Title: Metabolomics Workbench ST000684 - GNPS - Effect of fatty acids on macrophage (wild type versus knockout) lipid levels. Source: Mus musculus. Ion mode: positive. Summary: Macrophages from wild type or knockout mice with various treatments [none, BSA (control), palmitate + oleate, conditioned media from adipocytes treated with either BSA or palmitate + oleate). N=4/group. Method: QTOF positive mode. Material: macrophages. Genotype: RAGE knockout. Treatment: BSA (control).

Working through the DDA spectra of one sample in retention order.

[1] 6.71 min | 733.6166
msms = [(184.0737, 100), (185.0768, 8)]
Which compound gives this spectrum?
[M+H]+ of SM 36:0;O2, C41H85N2O6P. (p = 1.00).
Assigned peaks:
  184.0737 = C5H15NO4P+

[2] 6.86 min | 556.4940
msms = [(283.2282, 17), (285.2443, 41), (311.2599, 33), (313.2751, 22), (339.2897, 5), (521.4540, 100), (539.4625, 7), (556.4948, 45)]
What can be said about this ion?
[M+NH4]+ of DG 30:1, C33H62O5 (rule-based lipid annotation).
Assigned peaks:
  283.2282 = C17H31O3+
  285.2443 = C17H33O3+
  311.2599 = C19H35O3+
  313.2751 = C19H37O3+
  339.2897 = C21H39O3+
  521.4540 = C33H61O4+ (loss of H2O + NH3)
  556.4948 = C33H66NO5+ precursor

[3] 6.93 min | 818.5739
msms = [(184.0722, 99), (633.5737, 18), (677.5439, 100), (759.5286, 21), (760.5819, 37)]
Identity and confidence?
Ion formula C47H81NO8P+; adduct and structure open. Likely class: Glycerophospholipids. (p = 0.96).
Assigned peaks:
  184.0722 = C5H15NO4P+
  759.5286 = C45H76O7P+ (loss of C2H5NO)

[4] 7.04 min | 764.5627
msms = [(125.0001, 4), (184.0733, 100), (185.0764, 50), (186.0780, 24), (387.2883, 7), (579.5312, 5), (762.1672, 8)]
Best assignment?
ether phosphatidylcholine; PC O-36:6; C44H78NO7P; [M+H]+. Sum composition; the individual chains are not resolved.
Assigned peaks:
  125.0001 = C2H6O4P+
  184.0733 = C5H15NO4P+
  387.2883 = C25H39O3+
  579.5312 = C37H71O4+ (loss of C7H8NO3P)

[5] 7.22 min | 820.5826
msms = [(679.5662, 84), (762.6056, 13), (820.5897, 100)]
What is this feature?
phosphatidylethanolamine; PE 42:6; C47H82NO8P; [M+H]+.
Assigned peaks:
  679.5662 = C45H75O4+ (loss of C2H8NO4P)
  820.5897 = C47H83NO8P+ precursor

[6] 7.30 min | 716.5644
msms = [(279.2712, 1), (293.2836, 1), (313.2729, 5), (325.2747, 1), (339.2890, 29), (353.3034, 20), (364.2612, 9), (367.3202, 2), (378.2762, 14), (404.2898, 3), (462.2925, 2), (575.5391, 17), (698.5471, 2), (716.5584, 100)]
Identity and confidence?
C40H79NO7P+; most likely C40H78NO7P as [M+H]+. No structure assigned. Likely class: Glycerophospholipids. (p = 0.98).
Assigned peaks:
  293.2836 = C20H37O+
  313.2729 = C19H37O3+
  325.2747 = C20H37O3+
  339.2890 = C21H39O3+
  353.3034 = C22H41O3+
  367.3202 = C23H43O3+
  378.2762 = C19H41NO4P+
  404.2898 = C21H43NO4P+
  575.5391 = C38H71O3+ (loss of C2H8NO4P)
  698.5471 = C40H77NO6P+ (loss of H2O)
  716.5584 = C40H79NO7P+ precursor

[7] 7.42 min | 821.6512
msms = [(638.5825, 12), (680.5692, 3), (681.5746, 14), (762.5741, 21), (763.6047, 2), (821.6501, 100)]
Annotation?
C46H91N2NaO6P+; most likely C46H91N2O6P as [M+Na]+. No structure assigned. Likely class: Sphingolipids. (p = 0.95).
Assigned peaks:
  762.5741 = C43H82NNaO6P+ (loss of C3H9N)
  763.6047 = C43H85N2NaO5P+ (loss of C3H6O)
  821.6501 = C46H91N2NaO6P+ precursor

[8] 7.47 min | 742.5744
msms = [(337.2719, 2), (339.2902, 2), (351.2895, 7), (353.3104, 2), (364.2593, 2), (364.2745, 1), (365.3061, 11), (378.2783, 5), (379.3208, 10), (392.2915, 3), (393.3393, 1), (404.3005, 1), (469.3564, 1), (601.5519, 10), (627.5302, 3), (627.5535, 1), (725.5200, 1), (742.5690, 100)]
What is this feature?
C42H81NO7P+; most likely C42H80NO7P as [M+H]+. No structure assigned. Likely class: Glycerophospholipids. (p = 0.95).
Assigned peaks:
  337.2719 = C21H37O3+
  339.2902 = C21H39O3+
  351.2895 = C22H39O3+
  364.2593 = C18H39NO4P+
  365.3061 = C23H41O3+
  379.3208 = C24H43O3+
  392.2915 = C20H43NO4P+
  601.5519 = C40H73O3+ (loss of C2H8NO4P)
  742.5690 = C42H81NO7P+ precursor

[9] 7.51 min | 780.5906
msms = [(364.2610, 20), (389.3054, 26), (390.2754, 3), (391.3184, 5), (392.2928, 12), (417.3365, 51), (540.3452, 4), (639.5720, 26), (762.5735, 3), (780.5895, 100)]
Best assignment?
C45H83NO7P+; most likely C45H82NO7P as [M+H]+. No structure assigned. Likely class: Glycerophospholipids. (p = 0.99).
Assigned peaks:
  389.3054 = C25H41O3+
  390.2754 = C20H41NO4P+
  391.3184 = C25H43O3+
  417.3365 = C27H45O3+
  540.3452 = C29H51NO6P+
  639.5720 = C43H75O3+ (loss of C2H8NO4P)
  780.5895 = C45H83NO7P+ precursor

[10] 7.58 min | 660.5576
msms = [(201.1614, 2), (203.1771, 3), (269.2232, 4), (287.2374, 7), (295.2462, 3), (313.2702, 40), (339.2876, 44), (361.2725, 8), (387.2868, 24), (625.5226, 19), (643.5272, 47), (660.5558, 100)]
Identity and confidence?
Level 3: DG 38:5 | C41H70O5 | [M+NH4]+.
Assigned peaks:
  287.2374 = C20H31O+
  339.2876 = C21H39O3+
  361.2725 = C23H37O3+
  387.2868 = C25H39O3+
  625.5226 = C41H69O4+ (loss of H2O + NH3)
  643.5272 = C41H71O5+ (loss of NH3)
  660.5558 = C41H74NO5+ precursor

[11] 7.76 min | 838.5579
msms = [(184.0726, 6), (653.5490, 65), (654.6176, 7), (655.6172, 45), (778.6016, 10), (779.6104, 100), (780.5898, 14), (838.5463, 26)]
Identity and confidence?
Lipid: PS 40:5 (C46H80NO10P, [M+H]+).
Assigned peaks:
  654.6176 = C44H80NO2+ (loss of C2HO8P)

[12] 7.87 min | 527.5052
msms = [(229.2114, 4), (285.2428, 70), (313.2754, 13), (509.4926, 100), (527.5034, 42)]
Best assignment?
Ion C33H67O4+; neutral C33H66O4, RDBE 1; structure open.
Assigned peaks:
  285.2428 = C17H33O3+
  313.2754 = C19H37O3+
  509.4926 = C33H65O3+ (loss of H2O)
  527.5034 = C33H67O4+ precursor

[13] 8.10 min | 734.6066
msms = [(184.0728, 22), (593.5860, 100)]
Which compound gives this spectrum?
Ion formula C41H85NO7P+; adduct and structure open. Likely class: Glycerophospholipids. (p = 1.00).
Assigned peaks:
  184.0728 = C5H15NO4P+
  593.5860 = C39H77O3+ (loss of C2H8NO4P)

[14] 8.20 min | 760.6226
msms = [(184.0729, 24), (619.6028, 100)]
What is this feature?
Ion formula C43H87NO7P+; adduct and structure open. Likely class: Glycerophospholipids. (p = 0.96).
Assigned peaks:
  184.0729 = C5H15NO4P+
  619.6028 = C41H79O3+ (loss of C2H8NO4P)

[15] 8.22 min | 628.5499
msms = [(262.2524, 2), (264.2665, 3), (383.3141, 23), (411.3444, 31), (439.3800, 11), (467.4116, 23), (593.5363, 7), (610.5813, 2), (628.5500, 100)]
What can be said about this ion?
Ion formula C37H74NO6+; adduct and structure open. Likely class: Glycerolipids. (p = 1.00).
Assigned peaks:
  262.2524 = C18H32N+
  383.3141 = C23H43O4+
  411.3444 = C25H47O4+
  439.3800 = C27H51O4+ (loss of C10H23NO2)
  467.4116 = C29H55O4+ (loss of C8H19NO2)

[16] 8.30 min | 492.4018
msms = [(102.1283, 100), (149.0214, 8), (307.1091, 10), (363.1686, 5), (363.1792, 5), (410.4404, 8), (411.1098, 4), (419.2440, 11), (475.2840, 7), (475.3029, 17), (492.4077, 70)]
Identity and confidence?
Unassigned.

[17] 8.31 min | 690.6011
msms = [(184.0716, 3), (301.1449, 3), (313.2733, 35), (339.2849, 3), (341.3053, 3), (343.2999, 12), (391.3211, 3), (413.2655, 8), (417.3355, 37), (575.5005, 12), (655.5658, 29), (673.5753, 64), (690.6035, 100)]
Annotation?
DG 16:0_24:4, C43H76O5, [M+NH4]+; diacylglycerol by its class-specific fragments. Double-bond positions are not determined.
Assigned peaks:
  313.2733 = C19H37O3+
  341.3053 = C21H41O3+
  343.2999 = C24H39O+
  391.3211 = C25H43O3+
  417.3355 = C27H45O3+
  575.5005 = C37H67O4+ (loss of C6H13NO)
  655.5658 = C43H75O4+ (loss of H2O + NH3)
  673.5753 = C43H77O5+ (loss of NH3)
  690.6035 = C43H80NO5+ precursor

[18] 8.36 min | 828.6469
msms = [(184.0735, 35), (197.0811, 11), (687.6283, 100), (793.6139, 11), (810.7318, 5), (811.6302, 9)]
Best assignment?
Ion formula C47H91NO8P+; adduct and structure open. Likely class: Glycerophospholipids. (p = 1.00).
Assigned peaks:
  184.0735 = C5H15NO4P+
  197.0811 = C10H13O4+
  687.6283 = C45H83O4+ (loss of C2H8NO4P)
  793.6139 = C47H86O7P+ (loss of H2O + NH3)

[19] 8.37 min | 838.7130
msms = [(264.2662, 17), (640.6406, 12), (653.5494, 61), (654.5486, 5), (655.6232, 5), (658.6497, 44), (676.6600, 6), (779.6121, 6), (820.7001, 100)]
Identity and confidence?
C50H96NO8+; most likely C50H95NO8 as [M+H]+. No structure assigned. Likely class: Sphingolipids. (p = 0.95).
Assigned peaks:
  640.6406 = C44H82NO+ (loss of C6H14O7)
  655.6232 = C41H83O5+ (loss of C9H13NO3)
  658.6497 = C44H84NO2+ (loss of C6H12O6)
  676.6600 = C44H86NO3+ (loss of C6H10O5)
  820.7001 = C50H94NO7+ (loss of H2O)

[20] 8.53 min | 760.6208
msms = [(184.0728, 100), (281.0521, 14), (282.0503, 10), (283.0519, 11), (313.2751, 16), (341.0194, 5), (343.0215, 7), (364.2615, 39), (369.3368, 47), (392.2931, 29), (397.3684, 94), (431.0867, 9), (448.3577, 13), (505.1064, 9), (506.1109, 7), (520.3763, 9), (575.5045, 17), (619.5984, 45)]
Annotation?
Ion formula C43H87NO7P+; adduct and structure open. Likely class: Glycerophospholipids. (p = 0.93).
Assigned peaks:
  184.0728 = C5H15NO4P+
  313.2751 = C19H37O3+
  369.3368 = C23H45O3+
  397.3684 = C25H49O3+
  448.3577 = C24H51NO4P+
  520.3763 = C27H55NO6P+
  619.5984 = C41H79O3+ (loss of C2H8NO4P)

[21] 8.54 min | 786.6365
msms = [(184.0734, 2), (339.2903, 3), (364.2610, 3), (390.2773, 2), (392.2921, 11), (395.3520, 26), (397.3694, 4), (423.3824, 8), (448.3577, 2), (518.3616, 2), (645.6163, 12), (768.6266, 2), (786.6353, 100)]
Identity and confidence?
Ion formula C45H89NO7P+; adduct and structure open. Likely class: Glycerophospholipids. (p = 1.00).
Assigned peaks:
  184.0734 = C5H15NO4P+
  339.2903 = C21H39O3+
  395.3520 = C25H47O3+
  397.3694 = C25H49O3+
  423.3824 = C27H51O3+
  448.3577 = C24H51NO4P+
  518.3616 = C27H53NO6P+
  645.6163 = C43H81O3+ (loss of C2H8NO4P)
  768.6266 = C45H87NO6P+ (loss of H2O)
  786.6353 = C45H89NO7P+ precursor

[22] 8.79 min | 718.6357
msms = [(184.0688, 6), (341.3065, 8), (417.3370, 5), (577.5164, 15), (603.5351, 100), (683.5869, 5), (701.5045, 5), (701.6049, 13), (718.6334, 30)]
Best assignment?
C45H84NO5+; most likely C45H80O5 as [M+NH4]+. No structure assigned. Likely class: Glycerolipids. (p = 0.96).
Assigned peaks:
  341.3065 = C21H41O3+
  417.3370 = C27H45O3+
  577.5164 = C37H69O4+ (loss of C8H15NO)
  603.5351 = C39H71O4+ (loss of C6H13NO)
  701.6049 = C45H81O5+ (loss of NH3)
  718.6334 = C45H84NO5+ precursor

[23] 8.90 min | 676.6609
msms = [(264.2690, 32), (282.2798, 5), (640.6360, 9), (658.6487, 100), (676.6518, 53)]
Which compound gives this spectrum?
Fragments are those of a ceramide. Mass fits Cer 18:1;O2/26:1, C44H85NO3, as [M+H]+.
Assigned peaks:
  264.2690 = C18H34N+
  282.2798 = C18H36NO+
  640.6360 = C44H82NO+ (loss of 2 H2O)
  658.6487 = C44H84NO2+ (loss of H2O)

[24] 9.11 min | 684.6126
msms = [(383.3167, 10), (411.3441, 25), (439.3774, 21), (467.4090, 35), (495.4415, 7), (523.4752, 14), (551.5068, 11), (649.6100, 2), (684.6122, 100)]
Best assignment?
Ion formula C41H82NO6+; adduct and structure open. Likely class: Glycerolipids. (p = 1.00).
Assigned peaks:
  383.3167 = C23H43O4+
  411.3441 = C25H47O4+
  439.3774 = C27H51O4+
  467.4090 = C29H55O4+
  495.4415 = C31H59O4+ (loss of C10H23NO2)
  523.4752 = C33H63O4+ (loss of C8H19NO2)
  684.6122 = C41H82NO6+ precursor

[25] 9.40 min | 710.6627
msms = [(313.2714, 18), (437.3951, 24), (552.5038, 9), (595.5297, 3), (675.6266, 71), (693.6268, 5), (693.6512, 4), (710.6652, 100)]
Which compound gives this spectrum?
Lipid: DG 16:0_25:1 (C44H84O5, [M+NH4]+). Double-bond positions are not determined.
Assigned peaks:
  595.5297 = C37H71O5+ (loss of C7H17N)
  675.6266 = C44H83O4+ (loss of H2O + NH3)
  710.6652 = C44H88NO5+ precursor

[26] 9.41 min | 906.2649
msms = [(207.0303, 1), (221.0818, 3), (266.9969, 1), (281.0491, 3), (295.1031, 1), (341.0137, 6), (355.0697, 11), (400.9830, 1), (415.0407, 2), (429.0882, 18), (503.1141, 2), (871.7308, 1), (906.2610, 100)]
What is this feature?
Unknown.

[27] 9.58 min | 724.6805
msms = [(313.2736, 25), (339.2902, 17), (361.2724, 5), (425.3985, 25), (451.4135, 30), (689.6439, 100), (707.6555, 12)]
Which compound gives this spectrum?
Level 3: DG 42:1 | C45H86O5 | [M+NH4]+.
Assigned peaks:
  313.2736 = C19H37O3+
  339.2902 = C21H39O3+
  361.2724 = C23H37O3+
  425.3985 = C27H53O3+
  451.4135 = C29H55O3+
  689.6439 = C45H85O4+ (loss of H2O + NH3)
  707.6555 = C45H87O5+ (loss of NH3)

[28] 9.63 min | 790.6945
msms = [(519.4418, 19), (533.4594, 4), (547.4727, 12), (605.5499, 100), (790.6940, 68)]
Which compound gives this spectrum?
C49H92NO6+; most likely C49H88O6 as [M+NH4]+. No structure assigned. Likely class: Glycerolipids. (p = 0.97).
Assigned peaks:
  519.4418 = C33H59O4+
  533.4594 = C34H61O4+
  547.4727 = C35H63O4+
  605.5499 = C39H73O4+ (loss of C10H19NO2)
  790.6940 = C49H92NO6+ precursor

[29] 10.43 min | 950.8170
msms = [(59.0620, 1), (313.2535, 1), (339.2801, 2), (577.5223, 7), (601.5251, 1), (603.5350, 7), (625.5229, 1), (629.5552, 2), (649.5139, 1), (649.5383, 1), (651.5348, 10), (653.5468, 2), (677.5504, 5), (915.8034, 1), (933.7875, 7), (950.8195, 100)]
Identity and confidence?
Ion formula C61H108NO6+; adduct and structure open. Likely class: Glycerolipids. (p = 1.00).
Assigned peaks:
  313.2535 = C22H33O+
  603.5350 = C39H71O4+
  625.5229 = C41H69O4+
  649.5383 = C40H73O6+
  651.5348 = C43H71O4+
  653.5468 = C43H73O4+
  677.5504 = C45H73O4+
  915.8034 = C61H105NO4+•
  933.7875 = C61H105O6+ (loss of NH3)
  950.8195 = C61H108NO6+ precursor

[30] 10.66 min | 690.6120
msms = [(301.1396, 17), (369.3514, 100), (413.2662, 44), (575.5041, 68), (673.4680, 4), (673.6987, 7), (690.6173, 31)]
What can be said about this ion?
Unknown.

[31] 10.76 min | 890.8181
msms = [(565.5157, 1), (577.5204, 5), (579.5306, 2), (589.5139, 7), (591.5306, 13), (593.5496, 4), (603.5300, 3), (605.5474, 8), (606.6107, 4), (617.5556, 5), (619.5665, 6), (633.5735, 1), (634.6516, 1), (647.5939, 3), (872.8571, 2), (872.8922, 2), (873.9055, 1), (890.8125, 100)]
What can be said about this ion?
Ion formula C56H108NO6+; adduct and structure open. Likely class: Glycerolipids. (p = 1.00).
Assigned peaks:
  565.5157 = C36H69O4+
  577.5204 = C37H69O4+
  579.5306 = C37H71O4+
  591.5306 = C38H71O4+
  593.5496 = C38H73O4+
  605.5474 = C39H73O4+
  619.5665 = C40H75O4+
  633.5735 = C40H75NO4+•
  634.6516 = C42H84NO2+
  647.5939 = C42H79O4+
  890.8125 = C56H108NO6+ precursor

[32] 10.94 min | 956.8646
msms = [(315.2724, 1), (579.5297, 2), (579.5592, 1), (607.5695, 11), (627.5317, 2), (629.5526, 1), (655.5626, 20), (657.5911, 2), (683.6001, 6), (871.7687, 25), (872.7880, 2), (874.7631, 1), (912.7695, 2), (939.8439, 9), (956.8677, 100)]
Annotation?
Ion formula C61H114NO6+; adduct and structure open. Likely class: Glycerolipids. (p = 0.99).
Assigned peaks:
  627.5317 = C41H71O4+
  629.5526 = C41H73O4+
  655.5626 = C43H75O4+
  683.6001 = C45H79O4+
  871.7687 = C56H103O6+ (loss of C5H11N)
  872.7880 = C59H102NO3+ (loss of C2H12O3)
  939.8439 = C61H111O6+ (loss of NH3)
  956.8677 = C61H114NO6+ precursor
